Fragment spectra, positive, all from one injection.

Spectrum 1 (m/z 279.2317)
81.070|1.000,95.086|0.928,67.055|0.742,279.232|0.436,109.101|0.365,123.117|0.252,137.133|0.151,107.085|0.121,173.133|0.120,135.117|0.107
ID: Ion formula C18H31O2+; adduct and structure open. (p = 1.00). Retention time: 319 s.
Fragment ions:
  279.232 = C18H31O2+ precursor
  137.133 = C10H17+
  135.117 = C10H15+
  123.117 = C9H15+
  109.101 = C8H13+
  107.085 = C8H11+
  95.086 = C7H11+
  81.070 = C6H9+
  67.055 = C5H7+

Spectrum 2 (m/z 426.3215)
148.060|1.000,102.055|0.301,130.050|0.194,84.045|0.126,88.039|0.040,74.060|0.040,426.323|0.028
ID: Ion formula C24H44NO5+; adduct and structure open. (p = 1.00). Retention time: 308 s.
Fragment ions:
  426.323 = C24H44NO5+ precursor
  148.060 = C5H10NO4+
  130.050 = C5H8NO3+
  102.055 = C4H8NO2+
  84.045 = C4H6NO+

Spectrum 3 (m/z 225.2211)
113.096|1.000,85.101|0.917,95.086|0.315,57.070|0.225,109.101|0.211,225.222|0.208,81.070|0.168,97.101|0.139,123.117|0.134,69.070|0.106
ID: Ion formula C15H29O+; adduct and structure open. (p = 0.99). Retention time: 325 s.
Fragment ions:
  225.222 = C15H29O+ precursor
  123.117 = C9H15+
  113.096 = C7H13O+
  109.101 = C8H13+
  97.101 = C7H13+
  95.086 = C7H11+
  85.101 = C6H13+
  81.070 = C6H9+
  69.070 = C5H9+
  57.070 = C4H9+

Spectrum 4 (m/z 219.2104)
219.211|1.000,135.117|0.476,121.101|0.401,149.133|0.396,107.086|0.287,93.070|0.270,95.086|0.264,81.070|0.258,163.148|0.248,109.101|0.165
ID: Ion formula C16H27+; adduct and structure open. (p = 1.00). Retention time: 316 s.
Fragment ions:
  219.211 = C16H27+ precursor
  163.148 = C12H19+
  149.133 = C11H17+
  135.117 = C10H15+
  121.101 = C9H13+
  109.101 = C8H13+
  107.086 = C8H11+
  95.086 = C7H11+
  93.070 = C7H9+
  81.070 = C6H9+

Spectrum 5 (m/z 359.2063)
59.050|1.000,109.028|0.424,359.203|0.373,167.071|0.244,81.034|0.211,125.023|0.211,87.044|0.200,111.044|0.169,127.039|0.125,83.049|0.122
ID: Ion formula probably C18H31O7+. (p = 0.89). Retention time: 326 s.
Fragment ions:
  359.203 = C18H31O7+ precursor
  167.071 = C9H11O3+
  127.039 = C6H7O3+
  125.023 = C6H5O3+
  111.044 = C6H7O2+
  109.028 = C6H5O2+
  87.044 = C4H7O2+
  83.049 = C5H7O+
  81.034 = C5H5O+
  59.050 = C3H7O+

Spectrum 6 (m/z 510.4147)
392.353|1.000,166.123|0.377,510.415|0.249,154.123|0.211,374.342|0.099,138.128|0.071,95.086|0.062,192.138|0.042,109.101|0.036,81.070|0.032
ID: Ion formula C30H56NO5+; adduct and structure open. (p = 0.91). Retention time: 312 s.
Fragment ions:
  510.415 = C30H56NO5+ precursor
  392.353 = C25H46NO2+
  374.342 = C25H44NO+
  192.138 = C12H18NO+
  166.123 = C10H16NO+
  154.123 = C9H16NO+
  138.128 = C9H16N+
  95.086 = C7H11+

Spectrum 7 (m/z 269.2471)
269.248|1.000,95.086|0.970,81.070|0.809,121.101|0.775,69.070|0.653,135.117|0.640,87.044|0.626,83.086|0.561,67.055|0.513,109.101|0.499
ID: Ion formula C17H33O2+; adduct and structure open. (p = 1.00). Retention time: 315 s.
Fragment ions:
  269.248 = C17H33O2+ precursor
  135.117 = C10H15+
  121.101 = C9H13+
  109.101 = C8H13+
  95.086 = C7H11+
  87.044 = C4H7O2+
  83.086 = C6H11+
  81.070 = C6H9+
  69.070 = C5H9+
  67.055 = C5H7+

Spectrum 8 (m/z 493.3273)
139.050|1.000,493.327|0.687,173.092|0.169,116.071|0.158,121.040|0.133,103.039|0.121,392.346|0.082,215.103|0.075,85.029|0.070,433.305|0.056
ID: Ion formula probably C27H45N2O6+. (p = 0.59). Retention time: 310 s.
Fragment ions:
  493.327 = C27H45N2O6+ precursor
  433.305 = C25H41N2O4+
  215.103 = C9H15N2O4+
  173.092 = C7H13N2O3+
  139.050 = C6H7N2O2+
  121.040 = C6H5N2O+
  116.071 = C5H10NO2+
  103.039 = C4H7O3+
  85.029 = C4H5O2+

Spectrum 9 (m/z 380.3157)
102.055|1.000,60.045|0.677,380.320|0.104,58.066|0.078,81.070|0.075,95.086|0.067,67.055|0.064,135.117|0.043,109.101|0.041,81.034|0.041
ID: Ion formula C23H42NO3+; adduct and structure open. (p = 0.96). Retention time: 321 s.
Fragment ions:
  380.320 = C23H42NO3+ precursor
  135.117 = C10H15+
  109.101 = C8H13+
  102.055 = C4H8NO2+
  95.086 = C7H11+
  81.070 = C6H9+
  81.034 = C5H5O+
  67.055 = C5H7+
  60.045 = C2H6NO+
  58.066 = C3H8N+

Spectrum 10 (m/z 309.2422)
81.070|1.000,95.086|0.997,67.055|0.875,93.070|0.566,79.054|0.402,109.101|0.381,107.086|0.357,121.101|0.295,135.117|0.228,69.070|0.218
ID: Ion formula C19H33O3+; adduct and structure open. (p = 1.00). Retention time: 307 s.
Fragment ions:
  135.117 = C10H15+
  121.101 = C9H13+
  109.101 = C8H13+
  107.086 = C8H11+
  95.086 = C7H11+
  93.070 = C7H9+
  81.070 = C6H9+
  79.054 = C6H7+
  69.070 = C5H9+
  67.055 = C5H7+

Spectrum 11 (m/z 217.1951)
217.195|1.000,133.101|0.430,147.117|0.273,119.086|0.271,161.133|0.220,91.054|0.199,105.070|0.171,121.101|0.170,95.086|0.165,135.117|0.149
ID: Ion formula C16H25+; adduct and structure open. (p = 1.00). Retention time: 325 s.
Fragment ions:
  217.195 = C16H25+ precursor
  161.133 = C12H17+
  147.117 = C11H15+
  135.117 = C10H15+
  133.101 = C10H13+
  121.101 = C9H13+
  119.086 = C9H11+
  105.070 = C8H9+
  95.086 = C7H11+
  91.054 = C7H7+

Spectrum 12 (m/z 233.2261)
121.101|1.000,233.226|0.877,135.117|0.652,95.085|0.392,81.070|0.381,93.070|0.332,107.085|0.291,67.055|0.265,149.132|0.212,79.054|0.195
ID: Ion formula C17H29+; adduct and structure open. (p = 1.00). Retention time: 315 s.
Fragment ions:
  233.226 = C17H29+ precursor
  149.132 = C11H17+
  135.117 = C10H15+
  121.101 = C9H13+
  107.085 = C8H11+
  95.085 = C7H11+
  93.070 = C7H9+
  81.070 = C6H9+
  79.054 = C6H7+
  67.055 = C5H7+

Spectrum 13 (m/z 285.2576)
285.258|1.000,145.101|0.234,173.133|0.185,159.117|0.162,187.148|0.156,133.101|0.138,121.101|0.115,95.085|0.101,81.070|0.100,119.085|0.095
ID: Ion formula C21H33+; adduct and structure open. (p = 1.00). Retention time: 318 s.
Fragment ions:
  285.258 = C21H33+ precursor
  187.148 = C14H19+
  173.133 = C13H17+
  159.117 = C12H15+
  145.101 = C11H13+
  133.101 = C10H13+
  121.101 = C9H13+
  119.085 = C9H11+
  95.085 = C7H11+
  81.070 = C6H9+

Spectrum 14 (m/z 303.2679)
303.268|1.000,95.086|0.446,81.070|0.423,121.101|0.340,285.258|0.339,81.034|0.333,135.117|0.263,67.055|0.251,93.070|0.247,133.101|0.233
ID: Ion formula C21H35O+; adduct and structure open. (p = 1.00). Retention time: 309 s.
Fragment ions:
  303.268 = C21H35O+ precursor
  285.258 = C21H33+
  135.117 = C10H15+
  133.101 = C10H13+
  121.101 = C9H13+
  95.086 = C7H11+
  93.070 = C7H9+
  81.070 = C6H9+
  81.034 = C5H5O+
  67.055 = C5H7+
Candidates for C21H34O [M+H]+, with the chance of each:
  2-[(8Z,11Z)-heptadeca-8,11-dienyl]furan, CCCCCC=CCC=CCCCCCCCc1ccco1 11%
  other 89%

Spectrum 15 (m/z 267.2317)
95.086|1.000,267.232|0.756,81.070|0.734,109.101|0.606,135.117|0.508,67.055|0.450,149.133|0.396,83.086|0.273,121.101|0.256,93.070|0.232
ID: Level 3: related to FA 16:1, with +C (+12.0000 Da). Ion C17H31O2+, neutral C17H30O2. The scaffold is a hypothesis. Retention time: 307 s.
Fragment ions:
  267.232 = C17H31O2+ precursor
  149.133 = C11H17+
  135.117 = C10H15+
  121.101 = C9H13+
  109.101 = C8H13+
  95.086 = C7H11+
  93.070 = C7H9+
  83.086 = C6H11+
  81.070 = C6H9+
  67.055 = C5H7+

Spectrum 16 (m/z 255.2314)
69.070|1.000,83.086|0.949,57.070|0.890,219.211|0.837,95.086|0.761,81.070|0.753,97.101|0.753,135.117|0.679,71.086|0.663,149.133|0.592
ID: Ion formula C16H31O2+; adduct and structure open. (p = 1.00). Retention time: 315 s.
Fragment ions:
  219.211 = C16H27+
  135.117 = C10H15+
  97.101 = C7H13+
  95.086 = C7H11+
  83.086 = C6H11+
  81.070 = C6H9+
  71.086 = C5H11+
  69.070 = C5H9+
  57.070 = C4H9+

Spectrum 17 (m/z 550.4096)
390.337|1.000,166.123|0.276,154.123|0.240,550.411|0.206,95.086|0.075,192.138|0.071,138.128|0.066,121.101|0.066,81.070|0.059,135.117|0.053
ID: Ion formula C32H56NO6+; adduct and structure open. (p = 0.94). Retention time: 322 s.
Fragment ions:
  550.411 = C32H56NO6+ precursor
  390.337 = C25H44NO2+
  192.138 = C12H18NO+
  166.123 = C10H16NO+
  154.123 = C9H16NO+
  138.128 = C9H16N+
  135.117 = C10H15+
  121.101 = C9H13+
  95.086 = C7H11+
  81.070 = C6H9+

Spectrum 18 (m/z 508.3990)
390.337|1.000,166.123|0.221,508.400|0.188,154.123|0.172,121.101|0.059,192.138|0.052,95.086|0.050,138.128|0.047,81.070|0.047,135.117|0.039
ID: Ion formula C30H54NO5+; adduct and structure open. (p = 0.94). Retention time: 303 s.
Fragment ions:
  508.400 = C30H54NO5+ precursor
  390.337 = C25H44NO2+
  192.138 = C12H18NO+
  166.123 = C10H16NO+
  154.123 = C9H16NO+
  138.128 = C9H16N+
  121.101 = C9H13+
  95.086 = C7H11+
  81.070 = C6H9+

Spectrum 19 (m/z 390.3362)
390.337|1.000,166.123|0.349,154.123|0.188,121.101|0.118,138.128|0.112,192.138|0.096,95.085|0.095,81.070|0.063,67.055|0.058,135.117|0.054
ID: Ion formula C25H44NO2+; adduct and structure open. (p = 0.97). Retention time: 312 s.
Fragment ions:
  390.337 = C25H44NO2+ precursor
  192.138 = C12H18NO+
  166.123 = C10H16NO+
  154.123 = C9H16NO+
  138.128 = C9H16N+
  135.117 = C10H15+
  121.101 = C9H13+
  95.085 = C7H11+
  81.070 = C6H9+
  67.055 = C5H7+

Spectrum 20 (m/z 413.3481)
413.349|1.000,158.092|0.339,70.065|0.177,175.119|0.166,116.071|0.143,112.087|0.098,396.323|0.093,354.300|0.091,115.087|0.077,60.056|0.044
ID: [M+H]+ of C16:0 N-Acyl Arginine (C22H44N4O3); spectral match. CCCCCCCCCCCCCCCC(=O)NC(CCCNC(=N)N)C(=O)O Chain, branch and double-bond positions are not determined. Retention time: 302 s.
Fragment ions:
  413.349 = C22H45N4O3+ precursor
  396.323 = C22H42N3O3+
  354.300 = C21H40NO3+
  175.119 = C6H15N4O2+
  158.092 = C6H12N3O2+
  116.071 = C5H10NO2+
  115.087 = C5H11N2O+
  112.087 = C5H10N3+
  70.065 = C4H8N+

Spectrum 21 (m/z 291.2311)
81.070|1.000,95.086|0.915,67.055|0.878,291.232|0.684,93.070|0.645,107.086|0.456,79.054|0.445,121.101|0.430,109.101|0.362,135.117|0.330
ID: Ion formula C19H31O2+; adduct and structure open. (p = 1.00). Retention time: 314 s.
Fragment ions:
  291.232 = C19H31O2+ precursor
  135.117 = C10H15+
  121.101 = C9H13+
  109.101 = C8H13+
  107.086 = C8H11+
  95.086 = C7H11+
  93.070 = C7H9+
  81.070 = C6H9+
  79.054 = C6H7+
  67.055 = C5H7+

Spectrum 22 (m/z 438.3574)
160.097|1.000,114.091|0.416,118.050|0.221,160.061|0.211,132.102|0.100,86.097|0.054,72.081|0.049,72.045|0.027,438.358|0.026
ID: Ion formula probably C26H48NO4+. (p = 0.86). Retention time: 324 s.
Fragment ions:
  438.358 = C26H48NO4+ precursor
  160.097 = C7H14NO3+
  160.061 = C6H10NO4+
  132.102 = C6H14NO2+
  118.050 = C4H8NO3+
  114.091 = C6H12NO+
  86.097 = C5H12N+
  72.081 = C4H10N+

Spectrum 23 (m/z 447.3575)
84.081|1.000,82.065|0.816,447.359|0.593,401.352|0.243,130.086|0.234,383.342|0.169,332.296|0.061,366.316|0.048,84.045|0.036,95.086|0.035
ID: Ion formula C27H47N2O3+; adduct and structure open. (p = 0.97). Retention time: 303 s.
Fragment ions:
  447.359 = C27H47N2O3+ precursor
  401.352 = C26H45N2O+
  383.342 = C26H43N2+
  366.316 = C26H40N+
  332.296 = C22H38NO+
  130.086 = C6H12NO2+
  84.081 = C5H10N+
  82.065 = C5H8N+
Candidates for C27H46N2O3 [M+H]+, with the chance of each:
  NCCCCC(NC(=O)CCCCCCCCCCCCCCc1ccccc1)C(=O)O (in silico) 8%
  NC(CCCCNC(=O)CCCCCCCCCCCCCCc1ccccc1)C(=O)O (in silico) 5%
  other 87%

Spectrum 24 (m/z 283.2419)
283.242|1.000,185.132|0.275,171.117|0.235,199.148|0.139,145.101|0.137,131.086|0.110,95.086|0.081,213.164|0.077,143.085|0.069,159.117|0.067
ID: Ion formula C21H31+; adduct and structure open. (p = 0.99). Retention time: 325 s.
Fragment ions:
  283.242 = C21H31+ precursor
  213.164 = C16H21+
  199.148 = C15H19+
  185.132 = C14H17+
  171.117 = C13H15+
  159.117 = C12H15+
  145.101 = C11H13+
  143.085 = C11H11+
  131.086 = C10H11+
  95.086 = C7H11+

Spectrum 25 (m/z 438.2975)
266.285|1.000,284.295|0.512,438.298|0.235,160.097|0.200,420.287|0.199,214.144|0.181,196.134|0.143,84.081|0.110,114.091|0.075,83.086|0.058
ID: C21H44NO6P, [M+H]+: LPE O-16:1 or an isomer (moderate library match). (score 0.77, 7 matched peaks). Retention time: 319 s.
Fragment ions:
  438.298 = C21H45NO6P+ precursor
  420.287 = C21H43NO5P+
  284.295 = C18H38NO+
  266.285 = C18H36N+
  84.081 = C5H10N+
  83.086 = C6H11+

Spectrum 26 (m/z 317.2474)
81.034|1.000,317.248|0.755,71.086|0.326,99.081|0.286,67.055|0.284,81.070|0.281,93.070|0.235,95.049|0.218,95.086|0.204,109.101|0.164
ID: Ion formula C21H33O2+; adduct and structure open. (p = 0.99). Retention time: 305 s.
Fragment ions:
  317.248 = C21H33O2+ precursor
  109.101 = C8H13+
  99.081 = C6H11O+
  95.086 = C7H11+
  95.049 = C6H7O+
  93.070 = C7H9+
  81.070 = C6H9+
  81.034 = C5H5O+
  71.086 = C5H11+
  67.055 = C5H7+
Candidates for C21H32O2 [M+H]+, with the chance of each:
  CCCCCC(=O)C=CC=CCCCCCCCc1ccco1 (in silico) 11%
  other 89%

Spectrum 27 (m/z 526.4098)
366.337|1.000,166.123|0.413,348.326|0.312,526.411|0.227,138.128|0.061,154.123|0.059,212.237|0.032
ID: Ion formula probably C30H56NO6+. (p = 0.51). Retention time: 321 s.
Fragment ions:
  526.411 = C30H56NO6+ precursor
  366.337 = C23H44NO2+
  348.326 = C23H42NO+
  166.123 = C10H16NO+
  154.123 = C9H16NO+
  138.128 = C9H16N+

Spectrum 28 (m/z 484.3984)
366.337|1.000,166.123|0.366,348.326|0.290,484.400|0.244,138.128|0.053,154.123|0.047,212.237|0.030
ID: Ion formula C28H54NO5+; adduct and structure open. (p = 0.97). Retention time: 303 s.
Fragment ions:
  484.400 = C28H54NO5+ precursor
  366.337 = C23H44NO2+
  348.326 = C23H42NO+
  166.123 = C10H16NO+
  154.123 = C9H16NO+
  138.128 = C9H16N+

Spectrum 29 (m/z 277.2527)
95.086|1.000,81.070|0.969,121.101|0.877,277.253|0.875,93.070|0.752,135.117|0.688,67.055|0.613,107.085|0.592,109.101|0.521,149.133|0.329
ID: Ion formula C19H33O+; adduct and structure open. (p = 1.00). Retention time: 325 s.
Fragment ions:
  277.253 = C19H33O+ precursor
  149.133 = C11H17+
  135.117 = C10H15+
  121.101 = C9H13+
  109.101 = C8H13+
  107.085 = C8H11+
  95.086 = C7H11+
  93.070 = C7H9+
  81.070 = C6H9+
  67.055 = C5H7+

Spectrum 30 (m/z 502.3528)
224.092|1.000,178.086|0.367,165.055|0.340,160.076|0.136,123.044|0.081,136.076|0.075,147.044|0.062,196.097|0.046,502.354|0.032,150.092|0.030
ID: Level 4: C30H48NO5+. Retention time: 320 s.
Fragment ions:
  502.354 = C30H48NO5+ precursor
  224.092 = C11H14NO4+
  196.097 = C10H14NO3+
  178.086 = C10H12NO2+
  165.055 = C9H9O3+
  160.076 = C10H10NO+
  147.044 = C9H7O2+
  136.076 = C8H10NO+
  123.044 = C7H7O2+

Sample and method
Organism: Homo sapiens
MS platform: Q Exactive
Material: feces
Treatment: Rox diet
Clinical group: rheumatoid arthritis
Time: 14 days after diet start
Project: Pilot Data - Human Rheumatoid arthritis
MassIVE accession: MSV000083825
